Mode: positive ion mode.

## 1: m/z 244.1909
High, above 25% of base peak | 226.1802 [C13H24NO2+]
Mid, 5-25% | 67.0546 [C5H7+] / 69.0702 [C5H9+] / 81.0701 [C6H9+] / 86.0966 [C5H12N+] / 90.9767 / 95.0856 [C7H11+] / 97.0649 [C6H9O+] / 97.1013 [C7H13+] / 107.0856 [C8H11+] / 107.9671 / 109.0649 [C7H9O+] / 121.1015 [C9H13+] / 163.1480 [C12H19+] / 169.0865 / 180.1750 [C12H22N+] / 208.1697 [C13H22NO+] / 227.1838
Interpretation: Likely formula C13H25NO3 ([M+H]+, ion C13H26NO3+). Class: Fatty Acyls. (p = 0.94). RT 4.6 min.
Possible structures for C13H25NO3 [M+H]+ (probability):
  13-amino-13-oxotridecanoic acid, NC(=O)CCCCCCCCCCCC(=O)O (in silico) 21%
  something else 79%

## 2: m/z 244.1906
High, above 25% of base peak | 180.1749 [C12H22N+] / 226.1802 [C13H24NO2+]
Mid, 5-25% | 55.0547 [C4H7+] / 81.0701 [C6H9+] / 83.0857 [C6H11+] / 86.0966 [C5H12N+] / 95.0856 [C7H11+] / 97.0649 [C6H9O+] / 97.1013 [C7H13+] / 107.0859 [C8H11+] / 109.1014 [C8H13+] / 121.1016 [C9H13+] / 163.1482 [C12H19+] / 181.1783 / 198.1860 [C12H24NO+] / 208.1702 [C13H22NO+] / 227.1833
Low, below 5% | 111.0806 [C7H11O+]
Interpretation: Likely formula C13H25NO3 ([M+H]+, ion C13H26NO3+). Class: Fatty Acyls. (p = 0.95). RT 4.0 min.
Possible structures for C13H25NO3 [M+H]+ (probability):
  13-amino-13-oxotridecanoic acid, NC(=O)CCCCCCCCCCCC(=O)O (in silico) 21%
  something else 79%

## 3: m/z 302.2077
High, above 25% of base peak | 72.0811 [C4H10N+] / 143.1182 [C7H15N2O+] / 171.1130 [C8H15N2O2+]
Mid, 5-25% | 86.0966 [C5H12N+] / 132.1022 [C6H14NO2+] / 144.1214 / 157.1337 [C8H17N2O+] / 185.1289 [C9H17N2O2+]
Low, below 5% | 70.0655 / 73.0844 / 87.0999 / 158.1370 / 172.1161 / 231.1704
Interpretation: Likely formula C14H27N3O4 ([M+H]+, ion C14H28N3O4+). (p = 1.00). RT 2.1 min.
Possible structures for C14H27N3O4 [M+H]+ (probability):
  Ala-Val-Ile, CCC(C)C(NC(=O)C(NC(=O)C(C)N)C(C)C)C(=O)O 18%
  Ala-Val-Leu, CC(C)CC(NC(=O)C(NC(=O)C(C)N)C(C)C)C(=O)O 12%
  something else 70%

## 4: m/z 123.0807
High, above 25% of base peak | 56.9653 / 79.0180 [C5H3O+] / 88.0232 / 123.0806 [C8H11O+ precursor]
Mid, 5-25% | 70.0129 / 81.0700 [C6H9+] / 100.0243
Low, below 5% | 67.0545 / 81.0145 / 82.0139 / 83.0606 / 84.0445 / 95.0491 / 95.0855 / 96.0444 / 97.0285
Interpretation: Likely formula C8H10O ([M+H]+, ion C8H11O+). (p = 0.99). RT 3.8 min.

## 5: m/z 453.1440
High, above 25% of base peak | 207.0920 [C14H11N2+] / 235.0979 [C14H11N4+]
Mid, 5-25% | 180.0812 [C13H10N+] / 190.0655 [C14H8N+] / 206.0844 / 208.0954 / 219.0534 [C8H12ClN2O3+]
Low, below 5% | 110.0713 / 153.0702 [C12H9+] / 178.0781 / 201.0430 / 236.1013
Interpretation: Ion formula C22H22ClN6O3+; adduct and structure open. (p = 0.93). RT 3.5 min.

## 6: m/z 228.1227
High, above 25% of base peak | 182.1179 [C10H16NO2+]
Mid, 5-25% | 69.0701 [C5H9+] / 70.0654 [C4H8N+] / 84.0446 [C4H6NO+] / 95.0855 [C7H11+] / 109.0650 [C7H9O+] / 114.0551 [C5H8NO2+] / 123.0806 [C8H11O+] / 126.0551 [C6H8NO2+] / 140.0712 [C7H10NO2+] / 147.1172 / 163.1119 / 183.1214
Low, below 5% | 81.0701 [C6H9+] / 86.0966 [C5H12N+] / 107.0858 [C8H11+] / 109.1013 [C8H13+] / 169.0864 [C9H13O3+]
Interpretation: Likely formula C11H17NO4 ([M+H]+, ion C11H18NO4+). Class: Carboxylic acids and derivatives. (p = 0.94). RT 3.1 min.
Possible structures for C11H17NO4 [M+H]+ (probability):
  CCC(C)C(C(=O)O)N1C(=O)CC(C)C1=O 20%
  something else 80%

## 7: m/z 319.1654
High, above 25% of base peak | 148.0759 [C9H10NO+] / 166.0864 [C9H12NO2+]
Mid, 5-25% | 83.0857 [C6H11+] / 95.0855 [C7H11+] / 108.0809 [C7H10N+] / 113.0597 [C6H9O2+] / 126.0914 [C7H12NO+] / 136.0764 [C8H10NO+] / 150.0915 [C9H12NO+] / 167.1066 [C10H15O2+] / 168.1018 [C9H14NO2+] / 178.0863 [C10H12NO2+] / 194.0817 [C10H12NO3+] / 194.1188 [C11H16NO2+] / 196.0976 [C10H14NO3+] / 273.1601 [C16H21N2O2+] / 275.1759 [C16H23N2O2+] / 301.1545 [C17H21N2O3+]
Interpretation: Likely formula C17H22N2O4 ([M+H]+, ion C17H23N2O4+). (p = 0.78). RT 3.4 min.

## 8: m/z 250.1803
High, above 25% of base peak | 150.1279 [C10H16N+] / 250.1801 [C15H24NO2+ precursor]
Mid, 5-25% | 55.0548 [C4H7+] / 59.0496 [C3H7O+] / 101.0599 [C5H9O2+] / 119.0858 [C9H11+] / 151.1311
Low, below 5% | 83.0492 [C5H7O+] / 88.0118 / 91.8876 / 91.8899 / 95.0492 [C6H7O+] / 104.9162 / 109.0648 [C7H9O+] / 183.9535 / 205.0861 / 208.9170 / 224.9273
Interpretation: Ion formula C15H24NO2+; adduct and structure open. (p = 1.00). RT 2.9 min.

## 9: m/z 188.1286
High, above 25% of base peak | 100.0757 [C5H10NO+] / 162.0550
Mid, 5-25% | 71.0495 [C4H7O+] / 72.0811 [C4H10N+] / 81.0701 [C6H9+] / 101.0793 / 111.0807 [C7H11O+] / 118.0865 [C5H12NO2+] / 125.0965 [C8H13O+] / 153.0912 [C9H13O2+]
Low, below 5% | 86.0605 / 86.0966 [C5H12N+] / 101.0599 [C5H9O2+] / 107.0857 [C8H11+] / 146.0604 / 152.0710 / 159.0285 / 170.0609
Interpretation: Ion formula C9H18NO3+; adduct and structure open. (p = 1.00). RT 2.0 min.

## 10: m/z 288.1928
High, above 25% of base peak | 72.0811 [C4H10N+] / 86.0965 [C5H12N+] / 90.9767 / 129.1025 [C6H13N2O+]
Mid, 5-25% | 70.0655 [C4H8N+] / 84.0809 [C5H10N+] / 130.1060 / 131.0310 / 132.1021 [C6H14NO2+] / 143.1182 [C7H15N2O+] / 157.0972 [C7H13N2O2+] / 171.1131 [C8H15N2O2+] / 175.1074 [C7H15N2O3+] / 236.8776 / 264.8725
Low, below 5% | 52.0756 / 84.9598 / 131.0751
Interpretation: Likely formula C13H25N3O4 ([M+H]+, ion C13H26N3O4+). Class: Carboxylic acids and derivatives. (p = 0.96). RT 2.0 min.
Possible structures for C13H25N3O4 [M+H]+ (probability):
  Gly-Val-Leu, CC(C)CC(NC(=O)C(NC(=O)CN)C(C)C)C(=O)O 32%
  Gly-Val-Ile, CCC(C)C(NC(=O)C(NC(=O)CN)C(C)C)C(=O)O 7%
  something else 61%

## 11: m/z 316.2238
High, above 25% of base peak | 86.0965 [C5H12N+] / 157.1336 [C8H17N2O+]
Mid, 5-25% | 87.0999 / 132.1022 [C6H14NO2+] / 158.1370 / 185.1288 [C9H17N2O2+]
Low, below 5% | 69.0704 / 70.0655 / 72.0812 / 129.1027
Interpretation: Likely formula C15H29N3O4 ([M+H]+, ion C15H30N3O4+). (p = 1.00). RT 2.5 min.
Possible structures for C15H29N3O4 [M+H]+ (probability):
  Ala-Ile-Ile, CCC(C)C(NC(=O)C(NC(=O)C(C)N)C(C)CC)C(=O)O 8%
  Ala-Ile-Leu, CCC(C)C(NC(=O)C(C)N)C(=O)NC(CC(C)C)C(=O)O 6%
  Ala-Leu-Ile, CCC(C)C(NC(=O)C(CC(C)C)NC(=O)C(C)N)C(=O)O 5%
  Ala-Leu-Leu, CC(C)CC(NC(=O)C(CC(C)C)NC(=O)C(C)N)C(=O)O 3%
  something else 78%

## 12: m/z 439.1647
High, above 25% of base peak | 223.0866 [C14H11N2O+]
Mid, 5-25% | 171.0685 [C8H12ClN2+] / 196.0762 [C13H10NO+] / 208.0759 [C14H10NO+] / 224.0902 / 251.0928 [C14H11N4O+]
Low, below 5% | 168.0809 / 194.0731 / 195.0923 / 206.0603 / 222.0791 / 274.0978 / 357.1708 / 393.1477 / 421.1541
Interpretation: Likely formula C22H23ClN6O2 ([M+H]+, ion C22H24ClN6O2+). (p = 0.98). RT 3.6 min.

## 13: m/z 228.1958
High, above 25% of base peak | 67.0546 [C5H7+] / 69.0702 [C5H9+] / 81.0700 [C6H9+] / 83.0857 [C6H11+] / 95.0856 [C7H11+] / 97.1013 [C7H13+] / 109.1013 [C8H13+] / 175.1484 [C13H19+]
Mid, 5-25% | 55.0548 [C4H7+] / 93.0699 [C7H9+] / 107.0857 [C8H11+] / 119.0858 [C9H11+] / 121.1014 [C9H13+] / 123.1171 [C9H15+] / 133.1014 [C10H13+] / 147.1172 [C11H15+] / 149.1327 [C11H17+] / 193.1591 [C13H21O+]
Interpretation: Ion formula C13H26NO2+; adduct and structure open. Class: Fatty Acyls. (p = 1.00). RT 4.0 min.

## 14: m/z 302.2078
High, above 25% of base peak | 86.0965 [C5H12N+] / 143.1181 [C7H15N2O+]
Mid, 5-25% | 132.1022 [C6H14NO2+] / 144.1214 / 171.1129
Low, below 5% | 70.0656 [C4H8N+] / 87.1000 / 180.1024 / 267.0869
Interpretation: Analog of ValylIsoleucine (CCC(C)C(NC(=O)C(N)C(C)C)C(=O)O); mass difference +71.0371, +C3H5NO. So [M+H]+ of C14H27N3O4. The link is tentative. RT 2.6 min.

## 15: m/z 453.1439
High, above 25% of base peak | 180.0809 [C13H10N+] / 190.0654 [C14H8N+] / 207.0920 [C14H11N2+] / 235.0978 [C14H11N4+]
Mid, 5-25% | 153.0700 [C12H9+] / 178.0780 / 201.0433 [C8H10ClN2O2+] / 206.0842 [C14H10N2+•] / 208.0957 / 236.1016
Low, below 5% | 140.0499 / 181.0843 / 191.0691 / 192.0686 / 406.3075
Interpretation: Likely formula C22H21ClN6O3 ([M+H]+, ion C22H22ClN6O3+). (p = 0.93). RT 3.8 min.
Possible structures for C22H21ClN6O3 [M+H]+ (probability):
  CC(O)CCc1nc(Cl)c(C(=O)O)n1Cc1ccc(-c2ccccc2-c2nn[nH]n2)cc1 (in silico) 9%
  CCCC(O)c1nc(Cl)c(C(=O)O)n1Cc1ccc(-c2ccccc2-c2nn[nH]n2)cc1 (in silico) 3%
  something else 88%

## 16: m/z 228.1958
High, above 25% of base peak | 67.0545 [C5H7+] / 81.0700 [C6H9+] / 83.0857 [C6H11+] / 95.0855 [C7H11+] / 97.1012 [C7H13+] / 109.1013 [C8H13+] / 175.1484 [C13H19+]
Mid, 5-25% | 55.0547 [C4H7+] / 69.0702 [C5H9+] / 93.0699 [C7H9+] / 111.0806 [C7H11O+] / 119.0857 [C9H11+] / 133.1014 [C10H13+] / 147.1171 [C11H15+] / 151.1482 [C11H19+] / 176.1516 / 193.1592 [C13H21O+] / 228.1960 [C13H26NO2+ precursor]
Interpretation: Ion formula C13H26NO2+; adduct and structure open. Class: Fatty Acyls. (p = 1.00). RT 4.3 min.

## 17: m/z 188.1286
High, above 25% of base peak | 110.0966 [C7H12N+] / 138.0917 [C8H12NO+] / 156.1020 [C8H14NO2+] / 170.1177 [C9H16NO2+]
Mid, 5-25% | 69.0702 [C5H9+] / 71.0495 [C4H7O+] / 83.0857 [C6H11+] / 93.0699 [C7H9+] / 95.0856 [C7H11+] / 110.0601 [C6H8NO+] / 111.0806 [C7H11O+] / 125.0963 [C8H13O+] / 139.0949 / 140.1073 [C8H14NO+] / 153.0911 [C9H13O2+]
Low, below 5% | 82.0653 [C5H8N+] / 96.0444 [C5H6NO+] / 96.0808 [C6H10N+]
Interpretation: Likely formula C9H17NO3 ([M+H]+, ion C9H18NO3+). (p = 0.97). RT 2.2 min.

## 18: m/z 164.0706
High, above 25% of base peak | 57.0704 / 89.0598 / 136.0761 [C8H10NO+] / 164.0706 [C9H10NO2+ precursor]
Mid, 5-25% | 55.0548 [C4H7+] / 100.0244 / 101.0963 / 105.0701 [C8H9+] / 107.0704 / 107.0857 / 116.9663 / 119.0858 / 120.0810 [C8H10N+] / 121.1014 / 124.0871 / 137.0795 / 139.9824
Low, below 5% | 113.9639
Interpretation: Ion formula C9H10NO2+; adduct and structure open. (p = 0.95). RT 2.9 min.

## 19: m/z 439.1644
High, above 25% of base peak | 207.0920 [C14H11N2+] / 224.1280
Mid, 5-25% | 59.0496 [C3H7O+] / 90.9766 / 115.0757 [C6H11O2+] / 130.0655 [C9H8N+] / 169.0527 [C8H10ClN2+] / 180.0811 [C13H10N+] / 190.0650 [C14H8N+] / 192.0810 [C14H10N+] / 206.0840 [C14H10N2+•] / 208.0954 / 235.0979 [C14H11N4+] / 258.1024 [C17H12N3+] / 339.1602 [C22H19N4+] / 360.1258 / 375.1367 / 403.1444 [C22H20ClN6+]
Interpretation: Likely formula C22H23ClN6O2 ([M+H]+, ion C22H24ClN6O2+). Class: Azoles. (p = 0.91). RT 3.8 min.
Possible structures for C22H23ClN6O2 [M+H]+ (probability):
  CC(O)CCc1nc(Cl)c(CO)n1Cc1ccc(-c2ccccc2-c2nn[nH]n2)cc1 15%
  CCCC(O)c1nc(Cl)c(CO)n1Cc1ccc(-c2ccccc2-c2nn[nH]n2)cc1 11%
  something else 74%

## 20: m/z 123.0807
High, above 25% of base peak | 79.0180 [C5H3O+] / 88.0232 / 123.0806 [C8H11O+ precursor]
Mid, 5-25% | 56.9653 / 70.0129 / 81.0701 [C6H9+] / 100.0244
Low, below 5% | 67.0546 / 79.0545 [C6H7+] / 81.0146 / 82.0138 / 84.0445 / 95.0491 [C6H7O+] / 95.0855 / 96.0444 / 97.0286 / 101.0251 / 118.0351
Interpretation: Ion formula C8H11O+; adduct and structure open. Possibly formed in the source. (p = 1.00). RT 2.5 min.

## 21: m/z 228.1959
High, above 25% of base peak | 67.0546 [C5H7+] / 81.0701 [C6H9+] / 83.0857 [C6H11+] / 95.0856 [C7H11+] / 97.1013 [C7H13+] / 109.1013 [C8H13+] / 175.1485 [C13H19+] / 193.1591 [C13H21O+]
Mid, 5-25% | 55.0548 [C4H7+] / 69.0702 [C5H9+] / 85.0649 [C5H9O+] / 90.9767 / 93.0699 [C7H9+] / 111.0806 [C7H11O+] / 119.0858 [C9H11+] / 133.1015 [C10H13+] / 147.1171 [C11H15+] / 176.1518
Interpretation: Ion formula C13H26NO2+; adduct and structure open. Class: Fatty Acyls. (p = 1.00). RT 4.5 min.

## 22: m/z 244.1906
High, above 25% of base peak | 180.1752 [C12H22N+] / 226.1801 [C13H24NO2+]
Mid, 5-25% | 67.0545 [C5H7+] / 69.0703 [C5H9+] / 81.0700 [C6H9+] / 83.0856 [C6H11+] / 90.9768 / 95.0855 [C7H11+] / 97.1012 [C7H13+] / 107.0857 [C8H11+] / 107.9669 / 121.1014 [C9H13+] / 163.1480 [C12H19+] / 169.0860 / 173.1327 [C13H17+] / 181.1586 [C12H21O+] / 208.1699 [C13H22NO+] / 227.1834
Interpretation: Likely formula C13H25NO3 ([M+H]+, ion C13H26NO3+). Class: Fatty Acyls. (p = 0.94). RT 4.4 min.
Possible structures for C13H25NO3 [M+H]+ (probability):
  13-amino-13-oxotridecanoic acid, NC(=O)CCCCCCCCCCCC(=O)O (in silico) 21%
  something else 79%

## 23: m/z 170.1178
High, above 25% of base peak | 100.1122 [C6H14N+] / 111.0806 [C7H11O+] / 125.0964 [C8H13O+] / 142.1468
Mid, 5-25% | 55.0548 [C4H7+] / 72.0811 [C4H10N+] / 83.0857 [C6H11+] / 86.0965 [C5H12N+] / 89.0710 / 93.0700 [C7H9+] / 107.0857 [C8H11+] / 109.1013 [C8H13+] / 113.1075 / 125.1077 / 130.9668 / 138.0917 [C8H12NO+] / 148.9773 / 170.1178 [C9H16NO2+ precursor]
Interpretation: Ion formula C9H16NO2+; adduct and structure open. (p = 1.00). RT 2.5 min.

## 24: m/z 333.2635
High, above 25% of base peak | 67.0545 [C5H7+] / 69.0702 [C5H9+] / 81.0700 [C6H9+] / 85.1013 [C6H13+] / 95.0856 [C7H11+] / 109.1013 [C8H13+] / 113.0963 [C7H13O+] / 137.1329 [C10H17+] / 279.2322 [C18H31O2+] / 280.2353
Mid, 5-25% | 93.0700 [C7H9+] / 97.0649 [C6H9O+] / 107.0856 [C8H11+] / 123.1171 [C9H15+] / 133.1014 [C10H13+] / 135.1170 [C10H15+] / 195.1384 / 261.2216 [C18H29O+]
Interpretation: Likely formula C18H36O5 ([M+H]+, ion C18H37O5+). Class: Fatty Acyls. (p = 0.96). RT 4.0 min.
Possible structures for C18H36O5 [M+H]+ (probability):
  CCCCCC(O)C(O)CC(O)CCCCCCCCC(=O)O (in silico) 5%
  9,10,13-trihydroxystearic acid, CCCCCC(O)CCC(O)C(O)CCCCCCCC(=O)O 4%
  9,12,13-trihydroxyoctadecanoic acid, CCCCCC(O)C(O)CCC(O)CCCCCCCC(=O)O (in silico) 3%
  something else 88%

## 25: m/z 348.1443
High, above 25% of base peak | 277.0860 [C18H13O3+] / 295.0965 [C18H15O4+] / 296.0999
Mid, 5-25% | 121.0285 [C7H5O2+] / 224.1278 [C12H18NO3+] / 253.0859 [C16H13O3+] / 278.0896 / 313.1064 [C18H17O5+]
Low, below 5% | 86.0966 / 147.0443 / 211.0756 / 249.0915 / 254.0891 / 267.1010
Interpretation: Likely formula C18H18O6 ([M+NH4]+, ion C18H22NO6+). (p = 0.98). RT 3.0 min.
Possible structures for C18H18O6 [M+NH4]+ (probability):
  O=C(O)CCc1ccc(Oc2cc(CCC(=O)O)ccc2O)cc1 9%
  O=C(O)CCc1ccc(O)c(-c2cc(CCC(=O)O)ccc2O)c1 8%
  O=C(O)CC(c1cccc(O)c1)C(CC(=O)O)c1cccc(O)c1 (in silico) 3%
  something else 80%

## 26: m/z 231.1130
High, above 25% of base peak | 158.0966 [C11H12N+] / 188.0710 [C11H10NO2+] / 214.0865 [C13H12NO2+]
Mid, 5-25% | 74.0240 [C2H4NO2+] / 86.0965 / 130.0655 [C9H8N+ indolylmethyl (quinolinium)] / 144.0811 [C10H10N+] / 146.0604 [C9H8NO+] / 154.0655 [C11H8N+] / 159.0998 / 168.0810 [C12H10N+] / 231.1130 [C13H15N2O2+ precursor]
Low, below 5% | 72.0811 / 102.0552 [C4H8NO2+] / 157.0886 / 169.0844 / 189.0744 / 215.0899
Interpretation: C13H14N2O2, seen as [M+H]+. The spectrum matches Tetrahydroharman-3-carboxylic acid, CC1NC(C(=O)O)Cc2c1[nH]c1ccccc21 (MSI level 2). (Harmala alkaloids). RT 2.3 min.

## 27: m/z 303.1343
High, above 25% of base peak | 124.0760 [C7H10NO+] / 180.1022 [C10H14NO2+] / 257.1286 [C15H17N2O2+]
Mid, 5-25% | 81.0702 [C6H9+] / 90.9766 / 109.1016 [C8H13+] / 125.0605 [C7H9O2+] / 138.0919 [C8H12NO+] / 181.1056 / 229.1339 [C14H17N2O+] / 258.1324 / 285.1239 [C16H17N2O3+] / 286.1276 / 303.1346 [C16H19N2O4+ precursor]
Low, below 5% | 97.0650 / 111.1172 [C8H15+] / 200.2019 / 237.2560
Interpretation: Ion formula C16H19N2O4+; adduct and structure open. (p = 0.99). RT 3.5 min.

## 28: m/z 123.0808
High, above 25% of base peak | 79.0181 [C5H3O+] / 123.0807 [C8H11O+ precursor]
Mid, 5-25% | 56.9653 / 70.0129 / 88.0233 / 95.0492 [C6H7O+] / 96.0445 / 100.0244
Low, below 5% | 55.9350 / 67.0546 [C5H7+] / 79.0545 [C6H7+] / 80.0347 / 80.0497 / 82.0139 / 95.0856 [C7H11+] / 96.0808 / 105.0699 [C8H9+] / 118.0350
Interpretation: Likely formula C8H10O ([M+H]+, ion C8H11O+). (p = 0.95). RT 2.1 min.

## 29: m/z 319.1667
High, above 25% of base peak | 124.0759 [C7H10NO+] / 196.0976 [C10H14NO3+] / 301.1550 [C17H21N2O3+] / 319.1655 [C17H23N2O4+ precursor]
Mid, 5-25% | 86.0967 [C5H12N+] / 89.0599 / 108.0810 [C7H10N+] / 136.0764 [C8H10NO+] / 150.0920 [C9H12NO+] / 152.0712 [C8H10NO2+] / 159.0922 [C10H11N2+] / 166.0866 [C9H12NO2+] / 178.0863 [C10H12NO2+] / 194.0821 [C10H12NO3+] / 195.0895 [C10H13NO3+•] / 257.1654 [C16H21N2O+] / 283.1449 [C17H19N2O2+] / 302.1590
Interpretation: Ion formula C17H23N2O4+; adduct and structure open. (p = 0.98). RT 2.9 min.

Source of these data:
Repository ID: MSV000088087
